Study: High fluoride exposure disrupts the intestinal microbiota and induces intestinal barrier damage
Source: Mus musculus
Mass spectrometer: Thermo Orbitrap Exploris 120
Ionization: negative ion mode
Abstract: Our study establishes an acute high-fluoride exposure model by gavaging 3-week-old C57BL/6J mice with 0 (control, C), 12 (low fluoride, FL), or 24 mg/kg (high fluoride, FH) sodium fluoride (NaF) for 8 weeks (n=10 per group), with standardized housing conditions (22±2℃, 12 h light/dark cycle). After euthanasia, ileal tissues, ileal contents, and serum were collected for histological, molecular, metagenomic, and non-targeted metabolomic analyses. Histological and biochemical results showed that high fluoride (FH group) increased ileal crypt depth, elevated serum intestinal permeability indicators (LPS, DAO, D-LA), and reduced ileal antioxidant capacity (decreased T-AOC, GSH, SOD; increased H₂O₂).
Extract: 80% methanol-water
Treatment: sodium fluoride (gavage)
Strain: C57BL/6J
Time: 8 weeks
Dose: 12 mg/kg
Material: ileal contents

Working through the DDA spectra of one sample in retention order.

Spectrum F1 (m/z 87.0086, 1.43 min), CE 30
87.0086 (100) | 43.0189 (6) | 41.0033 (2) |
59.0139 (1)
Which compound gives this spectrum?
Composition C3H3O3-; not identified further. (p = 1.00).
Annotated peaks: 87.0086 precursor; 59.0139 C2H3O2-; 43.0189 C2H3O-; 41.0033 C2HO-

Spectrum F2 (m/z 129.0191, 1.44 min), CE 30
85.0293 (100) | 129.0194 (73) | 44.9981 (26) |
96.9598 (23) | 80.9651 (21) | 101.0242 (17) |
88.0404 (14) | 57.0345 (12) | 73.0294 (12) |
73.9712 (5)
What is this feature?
Composition C5H5O4-; not identified further. Possibly formed in the source. (p = 1.00).
Annotated peaks: 129.0194 precursor; 101.0242 C4H5O3-; 85.0293 C4H5O2-; 73.0294 C3H5O2-; 57.0345 C3H5O-; 44.9981 CHO2-

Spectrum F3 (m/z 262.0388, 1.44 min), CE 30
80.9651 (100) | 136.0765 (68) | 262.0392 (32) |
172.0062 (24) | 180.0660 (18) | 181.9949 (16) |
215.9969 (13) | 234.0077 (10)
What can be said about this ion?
C9H12NO6S-; most likely C9H13NO6S as [M-H]-. No structure assigned. (p = 0.96).
Candidates for C9H13NO6S [M-H]-, with the chance of each: NC(CC1=CCC(O)(S(=O)(=O)O)C=C1)C(=O)O 0.11; other 0.89
Annotated peaks: 262.0392 precursor; 234.0077 C7H8NO6S-; 215.9969 C7H6NO5S-; 180.0660 C9H10NO3-; 172.0062 C6H6NO3S-; 136.0765 C8H10NO-; 80.9651 HO3S-

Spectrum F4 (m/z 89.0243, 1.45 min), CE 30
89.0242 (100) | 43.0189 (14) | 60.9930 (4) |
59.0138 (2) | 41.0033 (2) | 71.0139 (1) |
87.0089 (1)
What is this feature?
Composition C3H5O3-; not identified further. Possibly formed in the source. (p = 1.00).
Annotated peaks: 89.0242 precursor; 71.0139 C3H3O2-; 60.9930 CHO3-; 59.0138 C2H3O2-; 43.0189 C2H3O-; 41.0033 C2HO-

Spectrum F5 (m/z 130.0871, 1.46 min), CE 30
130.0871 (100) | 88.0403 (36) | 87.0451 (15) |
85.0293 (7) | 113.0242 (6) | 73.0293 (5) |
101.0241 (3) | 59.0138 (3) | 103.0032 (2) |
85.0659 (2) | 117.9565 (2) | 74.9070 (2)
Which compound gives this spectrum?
C6H12NO2-; most likely C6H13NO2 as [M-H]-. No structure assigned. Class: Carboxylic acids and derivatives. (p = 0.95).
Candidates for C6H13NO2 [M-H]-, with the chance of each: Leucine, CC(C)CC(N)C(=O)O 0.11; 2-(propan-2-ylamino)propanoic acid, CC(C)NC(C)C(=O)O 0.06; Isoleucine, CCC(C)C(N)C(=O)O 0.04; other 0.79
Annotated peaks: 130.0871 precursor; 88.0403 C3H6NO2-; 87.0451 C4H7O2-; 85.0659 C5H9O-; 85.0293 C4H5O2-; 73.0293 C3H5O2-; 59.0138 C2H3O2-

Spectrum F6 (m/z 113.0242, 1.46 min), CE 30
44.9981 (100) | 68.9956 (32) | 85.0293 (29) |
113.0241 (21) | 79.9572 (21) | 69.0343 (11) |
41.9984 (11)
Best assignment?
Composition C5H5O3-; not identified further. (p = 0.97).
Annotated peaks: 113.0241 precursor; 85.0293 C4H5O2-; 69.0343 C4H5O-; 44.9981 CHO2-

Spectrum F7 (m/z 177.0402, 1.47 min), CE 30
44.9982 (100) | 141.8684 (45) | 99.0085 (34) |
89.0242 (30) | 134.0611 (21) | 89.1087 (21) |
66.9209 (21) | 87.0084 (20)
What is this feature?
Composition C6H9O6-; not identified further. (p = 1.00).
Annotated peaks: 99.0085 C4H3O3-; 89.0242 C3H5O3-; 87.0084 C3H3O3-; 44.9982 CHO2-

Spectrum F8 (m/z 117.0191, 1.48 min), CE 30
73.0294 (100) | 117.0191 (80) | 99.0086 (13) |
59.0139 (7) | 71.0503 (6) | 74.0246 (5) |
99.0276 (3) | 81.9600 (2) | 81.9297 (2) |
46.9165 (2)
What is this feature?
Composition C4H5O4-; not identified further. (p = 1.00).
Annotated peaks: 117.0191 precursor; 99.0086 C4H3O3-; 73.0294 C3H5O2-; 59.0139 C2H3O2-

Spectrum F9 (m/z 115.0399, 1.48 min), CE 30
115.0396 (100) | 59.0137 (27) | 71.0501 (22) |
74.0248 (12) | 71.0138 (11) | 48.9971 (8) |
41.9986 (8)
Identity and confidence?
C5H7O3-; most likely C5H8O3 as [M-H]-. No structure assigned. (p = 0.96).
Candidates for C5H8O3 [M-H]-, with the chance of each: 5-oxopentanoate, O=CCCCC(=O)O 0.34; other 0.66
Annotated peaks: 115.0396 precursor; 71.0501 C4H7O-; 71.0138 C3H3O2-; 59.0137 C2H3O2-

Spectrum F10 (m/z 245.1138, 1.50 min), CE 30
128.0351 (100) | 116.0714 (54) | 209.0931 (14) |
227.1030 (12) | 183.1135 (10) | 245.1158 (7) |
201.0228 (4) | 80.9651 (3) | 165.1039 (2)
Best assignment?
Composition C10H17N2O5-; not identified further. Class: Carboxylic acids and derivatives. (p = 1.00).
Annotated peaks: 245.1158 precursor; 227.1030 C10H15N2O4-; 209.0931 C10H13N2O3-; 183.1135 C9H15N2O2-; 128.0351 C5H6NO3-; 116.0714 C5H10NO2-

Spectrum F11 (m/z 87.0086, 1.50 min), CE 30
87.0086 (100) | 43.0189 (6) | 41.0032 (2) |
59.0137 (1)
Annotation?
Composition C3H3O3-; not identified further. (p = 1.00).
Annotated peaks: 87.0086 precursor; 59.0137 C2H3O2-; 43.0189 C2H3O-; 41.0032 C2HO-

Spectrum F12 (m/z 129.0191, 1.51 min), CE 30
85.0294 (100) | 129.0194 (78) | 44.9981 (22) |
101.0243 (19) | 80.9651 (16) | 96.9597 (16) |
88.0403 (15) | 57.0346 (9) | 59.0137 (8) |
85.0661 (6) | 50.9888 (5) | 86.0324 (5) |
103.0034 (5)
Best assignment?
Composition C5H5O4-; not identified further. Possibly formed in the source. (p = 1.00).
Annotated peaks: 129.0194 precursor; 103.0034 C3H3O4-; 101.0243 C4H5O3-; 85.0294 C4H5O2-; 59.0137 C2H3O2-; 57.0346 C3H5O-; 44.9981 CHO2-

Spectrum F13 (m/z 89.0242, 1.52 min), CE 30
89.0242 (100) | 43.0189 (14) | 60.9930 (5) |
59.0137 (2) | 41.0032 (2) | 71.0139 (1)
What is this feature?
Composition C3H5O3-; not identified further. Possibly formed in the source. (p = 1.00).
Annotated peaks: 89.0242 precursor; 71.0139 C3H3O2-; 60.9930 CHO3-; 59.0137 C2H3O2-; 43.0189 C2H3O-; 41.0032 C2HO-

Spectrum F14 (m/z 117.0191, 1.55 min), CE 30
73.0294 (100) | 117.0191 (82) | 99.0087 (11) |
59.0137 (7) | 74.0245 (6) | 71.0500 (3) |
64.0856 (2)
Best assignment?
Composition C4H5O4-; not identified further. (p = 1.00).
Annotated peaks: 117.0191 precursor; 99.0087 C4H3O3-; 73.0294 C3H5O2-; 59.0137 C2H3O2-

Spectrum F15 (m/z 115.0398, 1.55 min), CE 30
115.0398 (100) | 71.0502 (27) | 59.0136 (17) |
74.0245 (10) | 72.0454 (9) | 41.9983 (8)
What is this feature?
C5H7O3-; most likely C5H8O3 as [M-H]-. No structure assigned. Class: Fatty Acyls. (p = 0.98).
Candidates for C5H8O3 [M-H]-, with the chance of each: 5-oxopentanoate, O=CCCCC(=O)O 0.56; Levulinic acid, CC(=O)CCC(=O)O 0.04; other 0.40
Annotated peaks: 115.0398 precursor; 71.0502 C4H7O-; 59.0136 C2H3O2-

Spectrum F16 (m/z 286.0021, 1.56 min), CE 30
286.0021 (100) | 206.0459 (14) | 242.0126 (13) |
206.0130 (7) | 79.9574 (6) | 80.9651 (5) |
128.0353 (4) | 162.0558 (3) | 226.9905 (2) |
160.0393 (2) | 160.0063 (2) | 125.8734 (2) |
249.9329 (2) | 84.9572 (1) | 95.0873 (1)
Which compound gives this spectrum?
C10H8NO7S-; most likely C10H9NO7S as [M-H]-. No structure assigned. (p = 0.99).
Annotated peaks: 286.0021 precursor; 242.0126 C9H8NO5S-; 206.0459 C10H8NO4-; 162.0558 C9H8NO2-; 160.0393 C9H6NO2-; 80.9651 HO3S-

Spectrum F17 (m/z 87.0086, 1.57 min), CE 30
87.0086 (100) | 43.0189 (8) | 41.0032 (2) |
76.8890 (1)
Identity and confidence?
Composition C3H3O3-; not identified further. (p = 1.00).
Annotated peaks: 87.0086 precursor; 43.0189 C2H3O-; 41.0032 C2HO-

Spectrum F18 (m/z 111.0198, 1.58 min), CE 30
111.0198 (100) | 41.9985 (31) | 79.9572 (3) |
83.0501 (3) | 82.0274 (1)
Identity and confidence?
C4H3N2O2-; most likely C4H4N2O2 as [M-H]-. No structure assigned. (p = 0.97).
Candidates for C4H4N2O2 [M-H]-, with the chance of each: Uracil, O=c1cc[nH]c(=O)[nH]1 0.36; 2-methylideneimidazolidine-4,5-dione, C=C1NC(=O)C(=O)N1 0.05; 5-methylimidazole-2,4-dione, CC1=NC(=O)NC1=O 0.03; pyrazine-2,5-diol, Oc1cnc(O)cn1 0.03; other 0.53
Annotated peaks: 111.0198 precursor; 41.9985 CNO-
